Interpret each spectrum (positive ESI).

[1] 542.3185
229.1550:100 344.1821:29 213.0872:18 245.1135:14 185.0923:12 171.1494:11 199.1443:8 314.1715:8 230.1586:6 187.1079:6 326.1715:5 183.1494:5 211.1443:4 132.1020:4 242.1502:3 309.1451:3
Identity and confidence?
Ion C25H44N5O8+, likely [M+H]+ of C25H43N5O8; structure open. Elutes at 2.8 min.
Peaks: 344.1821 = C15H26N3O6+ (loss of C10H18N2O2); 326.1715 = C15H24N3O5+; 314.1715 = C14H24N3O5+; 245.1135 = C10H17N2O5+; 229.1550 = C11H21N2O3+; 213.0872 = C9H13N2O4+; 211.1443 = C11H19N2O2+; 199.1443 = C10H19N2O2+; 187.1079 = C8H15N2O3+; 185.0923 = C8H13N2O3+; 183.1494 = C10H19N2O+; 171.1494 = C9H19N2O+

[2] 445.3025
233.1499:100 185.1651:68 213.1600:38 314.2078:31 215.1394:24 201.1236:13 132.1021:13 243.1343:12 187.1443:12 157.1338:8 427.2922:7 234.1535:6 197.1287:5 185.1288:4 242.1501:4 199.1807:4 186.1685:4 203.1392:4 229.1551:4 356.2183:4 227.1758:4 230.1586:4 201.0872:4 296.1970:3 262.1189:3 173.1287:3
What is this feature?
Ion C21H41N4O6+, likely [M+H]+ of C21H40N4O6; structure open. Elutes at 2.8 min.
Peaks: 427.2922 = C21H39N4O5+ (loss of H2O); 314.2078 = C15H28N3O4+ (loss of C6H13NO2); 243.1343 = C11H19N2O4+; 242.1501 = C11H20N3O3+; 233.1499 = C10H21N2O4+; 215.1394 = C10H19N2O3+; 213.1600 = C11H21N2O2+; 201.1236 = C9H17N2O3+; 199.1807 = C11H23N2O+; 197.1287 = C10H17N2O2+; 187.1443 = C9H19N2O2+; 185.1651 = C10H21N2O+; 185.1288 = C9H17N2O2+; 157.1338 = C8H17N2O+; 132.1021 = C6H14NO2+

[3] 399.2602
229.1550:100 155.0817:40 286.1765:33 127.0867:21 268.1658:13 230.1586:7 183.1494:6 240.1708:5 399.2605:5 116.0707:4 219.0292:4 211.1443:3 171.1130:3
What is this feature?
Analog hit: diprotin A | CCC(C)C(N)C(=O)N1CCCC1C(=O)NC(C(=O)O)C(C)CC | [M+H]+ | delta +57.0215 | +C2H3NO. That gives C19H34N4O5 ([M+H]+). The link is tentative. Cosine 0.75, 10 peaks. Elutes at 2.8 min.
Peaks: 399.2605 = C19H35N4O5+ (precursor); 286.1765 = C13H24N3O4+ (loss of C6H11NO); 268.1658 = C13H22N3O3+ (loss of C6H13NO2); 240.1708 = C12H22N3O2+ (loss of C7H13NO3); 229.1550 = C11H21N2O3+ (loss of C8H14N2O2); 211.1443 = C11H19N2O2+ (loss of C8H16N2O3); 183.1494 = C10H19N2O+; 155.0817 = C7H11N2O2+; 127.0867 = C6H11N2O+; 116.0707 = C5H10NO2+

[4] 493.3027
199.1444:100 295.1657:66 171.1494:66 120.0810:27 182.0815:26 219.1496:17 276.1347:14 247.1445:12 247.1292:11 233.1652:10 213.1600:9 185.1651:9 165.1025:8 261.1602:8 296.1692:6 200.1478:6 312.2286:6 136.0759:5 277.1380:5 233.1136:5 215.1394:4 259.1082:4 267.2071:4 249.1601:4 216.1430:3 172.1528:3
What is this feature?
Ion C25H41N4O6+, likely [M+H]+ of C25H40N4O6; structure open. Elutes at 2.8 min.
Peaks: 312.2286 = C16H30N3O3+ (loss of C9H11NO3); 295.1657 = C15H23N2O4+ (loss of C10H18N2O2); 276.1347 = C14H18N3O3+; 267.2071 = C15H27N2O2+; 261.1602 = C15H21N2O2+; 259.1082 = C14H15N2O3+; 249.1601 = C14H21N2O2+; 247.1445 = C14H19N2O2+; 247.1292 = C10H19N2O5+; 233.1652 = C14H21N2O+; 233.1136 = C9H17N2O5+; 219.1496 = C13H19N2O+; 215.1394 = C10H19N2O3+; 213.1600 = C11H21N2O2+; 199.1444 = C10H19N2O2+; 185.1651 = C10H21N2O+; 182.0815 = C9H12NO3+; 171.1494 = C9H19N2O+; 165.1025 = C9H13N2O+; 136.0759 = C8H10NO+; 120.0810 = C8H10N+

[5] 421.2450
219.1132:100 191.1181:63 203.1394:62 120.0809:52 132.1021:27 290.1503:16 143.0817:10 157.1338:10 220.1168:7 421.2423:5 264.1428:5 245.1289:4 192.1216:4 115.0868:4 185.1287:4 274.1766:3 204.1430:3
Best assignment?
Ion C21H33N4O5+, likely [M+H]+ of C21H32N4O5; structure open. Elutes at 2.8 min.
Peaks: 421.2423 = C21H33N4O5+ (precursor); 290.1503 = C15H20N3O3+ (loss of C6H13NO2); 245.1289 = C14H17N2O2+ (loss of C7H16N2O3); 219.1132 = C12H15N2O2+; 203.1394 = C9H19N2O3+; 191.1181 = C11H15N2O+; 157.1338 = C8H17N2O+; 143.0817 = C6H11N2O2+; 132.1021 = C6H14NO2+; 120.0809 = C8H10N+

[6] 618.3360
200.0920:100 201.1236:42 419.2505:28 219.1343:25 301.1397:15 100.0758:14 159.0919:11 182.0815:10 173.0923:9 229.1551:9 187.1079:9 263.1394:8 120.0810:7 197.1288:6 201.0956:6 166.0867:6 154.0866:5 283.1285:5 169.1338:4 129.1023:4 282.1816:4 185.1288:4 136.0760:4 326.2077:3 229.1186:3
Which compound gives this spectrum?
Ion C27H48N5O11+, likely [M+H]+ of C27H47N5O11; structure open. Elutes at 2.8 min.
Peaks: 419.2505 = C18H35N4O7+ (loss of C9H13NO4); 301.1397 = C13H21N2O6+; 283.1285 = C13H19N2O5+; 282.1816 = C14H24N3O3+; 263.1394 = C14H19N2O3+; 229.1551 = C11H21N2O3+; 219.1343 = C9H19N2O4+; 201.1236 = C9H17N2O3+; 200.0920 = C9H14NO4+; 197.1288 = C10H17N2O2+; 187.1079 = C8H15N2O3+; 182.0815 = C9H12NO3+; 173.0923 = C7H13N2O3+; 169.1338 = C9H17N2O+; 166.0867 = C9H12NO2+; 159.0919 = C10H11N2+; 154.0866 = C8H12NO2+; 129.1023 = C6H13N2O+; 120.0810 = C8H10N+; 100.0758 = C5H10NO+

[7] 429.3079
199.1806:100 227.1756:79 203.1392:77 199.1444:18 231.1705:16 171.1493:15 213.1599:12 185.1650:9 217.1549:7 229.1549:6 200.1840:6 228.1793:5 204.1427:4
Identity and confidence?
Ion C21H41N4O5+, likely [M+H]+ of C21H40N4O5; structure open. Elutes at 2.8 min.
Peaks: 231.1705 = C11H23N2O3+ (loss of C10H18N2O2); 229.1549 = C11H21N2O3+; 227.1756 = C12H23N2O2+; 217.1549 = C10H21N2O3+; 213.1599 = C11H21N2O2+; 203.1392 = C9H19N2O3+; 199.1806 = C11H23N2O+; 199.1444 = C10H19N2O2+; 185.1650 = C10H21N2O+; 171.1493 = C9H19N2O+

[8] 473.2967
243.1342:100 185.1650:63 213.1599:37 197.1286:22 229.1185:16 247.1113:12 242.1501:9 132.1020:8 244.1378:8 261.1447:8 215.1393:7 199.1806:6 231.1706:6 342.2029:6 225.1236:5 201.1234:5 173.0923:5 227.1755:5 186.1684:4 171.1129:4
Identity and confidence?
Ion C22H41N4O7+, likely [M+H]+ of C22H40N4O7; structure open. Elutes at 2.8 min.
Peaks: 342.2029 = C16H28N3O5+ (loss of C6H13NO2); 261.1447 = C11H21N2O5+; 247.1113 = C18H15O+; 243.1342 = C11H19N2O4+; 242.1501 = C11H20N3O3+; 231.1706 = C11H23N2O3+; 229.1185 = C10H17N2O4+; 227.1755 = C12H23N2O2+; 225.1236 = C11H17N2O3+; 215.1393 = C10H19N2O3+; 213.1599 = C11H21N2O2+; 201.1234 = C9H17N2O3+; 199.1806 = C11H23N2O+; 197.1286 = C10H17N2O2+; 185.1650 = C10H21N2O+; 173.0923 = C7H13N2O3+; 132.1020 = C6H14NO2+

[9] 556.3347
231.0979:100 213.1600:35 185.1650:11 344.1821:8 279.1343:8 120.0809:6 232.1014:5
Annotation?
Ion C26H46N5O8+, likely [M+H]+ of C26H45N5O8; structure open. Elutes at 2.8 min.
Peaks: 344.1821 = C15H26N3O6+; 279.1343 = C14H19N2O4+; 231.0979 = C9H15N2O5+; 213.1600 = C11H21N2O2+; 185.1650 = C10H21N2O+; 120.0809 = C8H10N+

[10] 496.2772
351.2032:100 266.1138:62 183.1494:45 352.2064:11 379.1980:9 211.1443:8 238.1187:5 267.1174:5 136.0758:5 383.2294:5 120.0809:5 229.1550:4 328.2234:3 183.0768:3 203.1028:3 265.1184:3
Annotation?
Ion C23H38N5O7+, likely [M+H]+ of C23H37N5O7; structure open. Elutes at 2.8 min.
Peaks: 383.2294 = C18H31N4O5+ (loss of C5H7NO2); 379.1980 = C18H27N4O5+ (loss of C5H11NO2); 351.2032 = C17H27N4O4+ (loss of C6H11NO3); 266.1138 = C12H16N3O4+; 238.1187 = C11H16N3O3+; 211.1443 = C11H19N2O2+; 183.1494 = C10H19N2O+; 136.0758 = C8H10NO+; 120.0809 = C8H10N+
Candidates for C23H37N5O7 [M+H]+, with the chance of each: CCC(C)C(NC(=O)C1CCCN1C(=O)CNC(=O)C1CCC(=O)N1)C(=O)NC(C(=O)O)C(C)C (in silico), p=0.15; CC(C)CC(NC(=O)C1CCCN1C(=O)CNC(=O)C1CCC(=O)N1)C(=O)NC(C(=O)O)C(C)C (in silico), p=0.04; not listed, p=0.81

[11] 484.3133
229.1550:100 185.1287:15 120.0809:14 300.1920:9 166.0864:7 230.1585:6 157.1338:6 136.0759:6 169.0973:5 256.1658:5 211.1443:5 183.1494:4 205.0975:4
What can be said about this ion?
Ion C23H42N5O6+, likely [M+H]+ of C23H41N5O6; structure open. Elutes at 2.9 min.
Peaks: 300.1920 = C14H26N3O4+ (loss of C9H16N2O2); 256.1658 = C12H22N3O3+; 229.1550 = C11H21N2O3+; 211.1443 = C11H19N2O2+; 185.1287 = C9H17N2O2+; 169.0973 = C8H13N2O2+; 166.0864 = C9H12NO2+; 157.1338 = C8H17N2O+; 136.0759 = C8H10NO+; 120.0809 = C8H10N+

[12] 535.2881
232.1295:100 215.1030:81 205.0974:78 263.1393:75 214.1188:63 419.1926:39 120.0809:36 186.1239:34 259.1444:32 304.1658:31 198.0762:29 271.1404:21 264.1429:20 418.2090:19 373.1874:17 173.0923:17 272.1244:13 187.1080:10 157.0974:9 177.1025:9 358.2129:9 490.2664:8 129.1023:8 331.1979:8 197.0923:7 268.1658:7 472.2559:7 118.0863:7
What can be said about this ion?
Ion C25H39N6O7+, likely [M+H]+ of C25H38N6O7; structure open. Elutes at 2.9 min.
Peaks: 490.2664 = C24H36N5O6+ (loss of CH3NO); 472.2559 = C24H34N5O5+ (loss of CH5NO2); 419.1926 = C20H27N4O6+ (loss of C5H12N2O); 418.2090 = C20H28N5O5+ (loss of C5H11NO2); 373.1874 = C19H25N4O4+ (loss of C6H14N2O3); 358.2129 = C20H28N3O3+ (loss of C5H11N3O4); 331.1979 = C14H27N4O5+; 304.1658 = C16H22N3O3+; 272.1244 = C11H18N3O5+; 271.1404 = C11H19N4O4+; 268.1658 = C13H22N3O3+; 263.1393 = C14H19N2O3+; 259.1444 = C15H19N2O2+; 232.1295 = C9H18N3O4+; 215.1030 = C9H15N2O4+; 214.1188 = C9H16N3O3+; 205.0974 = C11H13N2O2+; 198.0762 = C9H12NO4+; 197.0923 = C9H13N2O3+; 187.1080 = C8H15N2O3+; 186.1239 = C8H16N3O2+; 177.1025 = C10H13N2O+; 173.0923 = C7H13N2O3+; 157.0974 = C7H13N2O2+; 129.1023 = C6H13N2O+; 120.0809 = C8H10N+; 118.0863 = C5H12NO2+

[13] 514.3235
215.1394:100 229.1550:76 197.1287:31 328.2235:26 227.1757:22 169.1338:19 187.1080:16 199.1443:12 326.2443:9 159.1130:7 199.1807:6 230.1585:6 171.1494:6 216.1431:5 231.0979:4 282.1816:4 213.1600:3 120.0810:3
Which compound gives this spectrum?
Ion formula C24H44N5O7+; adduct and structure open. Another ion of the same compound would help confirm this. Elutes at 2.9 min.
Peaks: 328.2235 = C16H30N3O4+ (loss of C8H14N2O3); 326.2443 = C17H32N3O3+ (loss of C7H12N2O4); 231.0979 = C9H15N2O5+; 229.1550 = C11H21N2O3+; 227.1757 = C12H23N2O2+; 215.1394 = C10H19N2O3+; 199.1807 = C11H23N2O+; 199.1443 = C10H19N2O2+; 197.1287 = C10H17N2O2+; 187.1080 = C8H15N2O3+; 171.1494 = C9H19N2O+; 169.1338 = C9H17N2O+; 159.1130 = C7H15N2O2+

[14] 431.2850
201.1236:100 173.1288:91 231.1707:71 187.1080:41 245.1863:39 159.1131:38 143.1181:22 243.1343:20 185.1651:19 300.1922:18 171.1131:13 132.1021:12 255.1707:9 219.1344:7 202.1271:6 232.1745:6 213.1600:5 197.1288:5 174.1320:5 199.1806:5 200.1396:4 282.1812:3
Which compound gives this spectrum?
Ion C20H39N4O6+, likely [M+H]+ of C20H38N4O6; structure open. Elutes at 2.9 min.
Peaks: 300.1922 = C14H26N3O4+ (loss of C6H13NO2); 255.1707 = C13H23N2O3+ (loss of C7H16N2O3); 245.1863 = C12H25N2O3+ (loss of C8H14N2O3); 243.1343 = C11H19N2O4+ (loss of C9H20N2O2); 231.1707 = C11H23N2O3+; 219.1344 = C9H19N2O4+; 213.1600 = C11H21N2O2+; 201.1236 = C9H17N2O3+; 199.1806 = C11H23N2O+; 197.1288 = C10H17N2O2+; 187.1080 = C8H15N2O3+; 185.1651 = C10H21N2O+; 173.1288 = C8H17N2O2+; 171.1131 = C8H15N2O2+; 159.1131 = C7H15N2O2+; 143.1181 = C7H15N2O+; 132.1021 = C6H14NO2+
Candidates for C20H38N4O6 [M+H]+, with the chance of each: CC(C)CC(NC(=O)C(NC(=O)C(NC(=O)C(N)C(C)O)C(C)C)C(C)C)C(=O)O (in silico), p=0.08; CCC(C)C(NC(=O)C(NC(=O)C(NC(=O)C(N)C(C)O)C(C)C)C(C)C)C(=O)O (in silico), p=0.06; not listed, p=0.86

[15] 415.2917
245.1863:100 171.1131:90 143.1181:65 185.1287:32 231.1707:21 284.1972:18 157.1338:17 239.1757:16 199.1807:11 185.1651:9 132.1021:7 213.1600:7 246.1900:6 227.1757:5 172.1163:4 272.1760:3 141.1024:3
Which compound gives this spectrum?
Ion C20H39N4O5+, likely [M+H]+ of C20H38N4O5; structure open. Elutes at 3.0 min.
Peaks: 284.1972 = C14H26N3O3+ (loss of C6H13NO2); 245.1863 = C12H25N2O3+ (loss of C8H14N2O2); 239.1757 = C13H23N2O2+ (loss of C7H16N2O3); 231.1707 = C11H23N2O3+ (loss of C9H16N2O2); 227.1757 = C12H23N2O2+ (loss of C8H16N2O3); 213.1600 = C11H21N2O2+; 199.1807 = C11H23N2O+; 185.1651 = C10H21N2O+; 185.1287 = C9H17N2O2+; 171.1131 = C8H15N2O2+; 157.1338 = C8H17N2O+; 143.1181 = C7H15N2O+; 132.1021 = C6H14NO2+

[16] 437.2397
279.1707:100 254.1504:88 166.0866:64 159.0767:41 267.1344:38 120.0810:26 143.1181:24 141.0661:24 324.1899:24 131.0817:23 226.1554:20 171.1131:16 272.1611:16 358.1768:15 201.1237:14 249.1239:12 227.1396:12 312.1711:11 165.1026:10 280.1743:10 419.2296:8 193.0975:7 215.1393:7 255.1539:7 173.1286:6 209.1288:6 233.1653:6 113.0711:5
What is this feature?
Ion C21H33N4O6+, likely [M+H]+ of C21H32N4O6; structure open. Elutes at 3.0 min.
Peaks: 419.2296 = C21H31N4O5+ (loss of H2O); 358.1768 = C19H24N3O4+ (loss of C2H9NO2); 312.1711 = C18H22N3O2+ (loss of C3H11NO4); 279.1707 = C15H23N2O3+ (loss of C6H10N2O3); 272.1611 = C12H22N3O4+ (loss of C9H11NO2); 267.1344 = C13H19N2O4+ (loss of C8H14N2O2); 254.1504 = C12H20N3O3+ (loss of C9H13NO3); 249.1239 = C13H17N2O3+ (loss of C8H16N2O3); 233.1653 = C14H21N2O+; 227.1396 = C11H19N2O3+; 226.1554 = C11H20N3O2+; 215.1393 = C10H19N2O3+; 209.1288 = C11H17N2O2+; 201.1237 = C9H17N2O3+; 193.0975 = C10H13N2O2+; 173.1286 = C8H17N2O2+; 171.1131 = C8H15N2O2+; 166.0866 = C9H12NO2+; 165.1026 = C9H13N2O+; 159.0767 = C6H11N2O3+; 143.1181 = C7H15N2O+; 141.0661 = C6H9N2O2+; 131.0817 = C5H11N2O2+; 120.0810 = C8H10N+; 113.0711 = C5H9N2O+

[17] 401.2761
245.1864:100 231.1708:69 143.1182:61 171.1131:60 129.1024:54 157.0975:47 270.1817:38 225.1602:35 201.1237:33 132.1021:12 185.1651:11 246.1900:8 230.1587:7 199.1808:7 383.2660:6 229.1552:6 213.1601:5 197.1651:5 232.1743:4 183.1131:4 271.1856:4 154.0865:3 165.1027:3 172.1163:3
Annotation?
Ion C19H37N4O5+, likely [M+H]+ of C19H36N4O5; structure open. Class: Polypeptides. Elutes at 3.0 min.
Peaks: 383.2660 = C19H35N4O4+ (loss of H2O); 270.1817 = C13H24N3O3+ (loss of C6H13NO2); 245.1864 = C12H25N2O3+ (loss of C7H12N2O2); 231.1708 = C11H23N2O3+ (loss of C8H14N2O2); 229.1552 = C11H21N2O3+ (loss of C8H16N2O2); 225.1602 = C12H21N2O2+ (loss of C7H16N2O3); 213.1601 = C11H21N2O2+ (loss of C8H16N2O3); 201.1237 = C9H17N2O3+; 199.1808 = C11H23N2O+; 197.1651 = C11H21N2O+; 185.1651 = C10H21N2O+; 171.1131 = C8H15N2O2+; 157.0975 = C7H13N2O2+; 143.1182 = C7H15N2O+; 132.1021 = C6H14NO2+; 129.1024 = C6H13N2O+

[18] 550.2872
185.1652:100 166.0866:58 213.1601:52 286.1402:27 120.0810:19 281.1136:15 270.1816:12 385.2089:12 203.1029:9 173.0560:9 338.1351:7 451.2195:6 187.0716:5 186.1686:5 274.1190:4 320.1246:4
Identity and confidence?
Ion C26H40N5O8+, likely [M+H]+ of C26H39N5O8; structure open. Elutes at 3.0 min.
Peaks: 451.2195 = C21H31N4O7+ (loss of C5H9NO); 385.2089 = C17H29N4O6+ (loss of C9H11NO2); 338.1351 = C15H20N3O6+; 286.1402 = C12H20N3O5+; 281.1136 = C13H17N2O5+; 274.1190 = C14H16N3O3+; 270.1816 = C13H24N3O3+; 213.1601 = C11H21N2O2+; 203.1029 = C8H15N2O4+; 187.0716 = C7H11N2O4+; 185.1652 = C10H21N2O+; 173.0560 = C6H9N2O4+; 166.0866 = C9H12NO2+; 120.0810 = C8H10N+
Candidates for C26H39N5O8 [M+H]+, with the chance of each: CC(C)CC(NC(=O)C(N)C(C)C)C(=O)NCC(=O)NC(CC(=O)O)C(=O)NC(Cc1ccccc1)C(=O)O (in silico), p=0.19; CCC(C)C(NC(=O)C(N)C(C)C)C(=O)NCC(=O)NC(CC(=O)O)C(=O)NC(Cc1ccccc1)C(=O)O (in silico), p=0.05; not listed, p=0.76

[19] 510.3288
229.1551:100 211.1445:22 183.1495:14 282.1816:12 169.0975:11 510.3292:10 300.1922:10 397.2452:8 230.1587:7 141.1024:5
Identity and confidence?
Ion C25H44N5O6+, likely [M+H]+ of C25H43N5O6; structure open. Class: Polypeptides. Elutes at 3.0 min.
Peaks: 510.3292 = C25H44N5O6+ (precursor); 397.2452 = C19H33N4O5+ (loss of C6H11NO); 300.1922 = C14H26N3O4+; 282.1816 = C14H24N3O3+; 229.1551 = C11H21N2O3+; 211.1445 = C11H19N2O2+; 183.1495 = C10H19N2O+; 169.0975 = C8H13N2O2+; 141.1024 = C7H13N2O+

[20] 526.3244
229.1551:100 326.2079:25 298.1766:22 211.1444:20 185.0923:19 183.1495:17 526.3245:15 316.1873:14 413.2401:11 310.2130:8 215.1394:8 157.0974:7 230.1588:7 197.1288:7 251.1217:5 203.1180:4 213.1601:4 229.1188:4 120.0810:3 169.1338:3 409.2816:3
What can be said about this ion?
Ion C25H44N5O7+, likely [M+H]+ of C25H43N5O7; structure open. Elutes at 3.0 min.
Peaks: 526.3245 = C25H44N5O7+ (precursor); 413.2401 = C19H33N4O6+ (loss of C6H11NO); 326.2079 = C16H28N3O4+; 316.1873 = C14H26N3O5+; 310.2130 = C16H28N3O3+; 298.1766 = C14H24N3O4+; 229.1551 = C11H21N2O3+; 215.1394 = C10H19N2O3+; 211.1444 = C11H19N2O2+; 203.1180 = C12H15N2O+; 197.1288 = C10H17N2O2+; 185.0923 = C8H13N2O3+; 183.1495 = C10H19N2O+; 157.0974 = C7H13N2O2+

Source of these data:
Sample origin: Streptomyces sp.
Mass spectrometer: Q Exactive
Study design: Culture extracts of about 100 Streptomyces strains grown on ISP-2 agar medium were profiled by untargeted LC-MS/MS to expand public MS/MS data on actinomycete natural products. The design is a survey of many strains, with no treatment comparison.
Sample metadata: material: culture extract; medium: ISP-2 agar; extract: methanol; time: 14 days; method: C18 reversed phase, positive mode DDA, Q Exactive
Project: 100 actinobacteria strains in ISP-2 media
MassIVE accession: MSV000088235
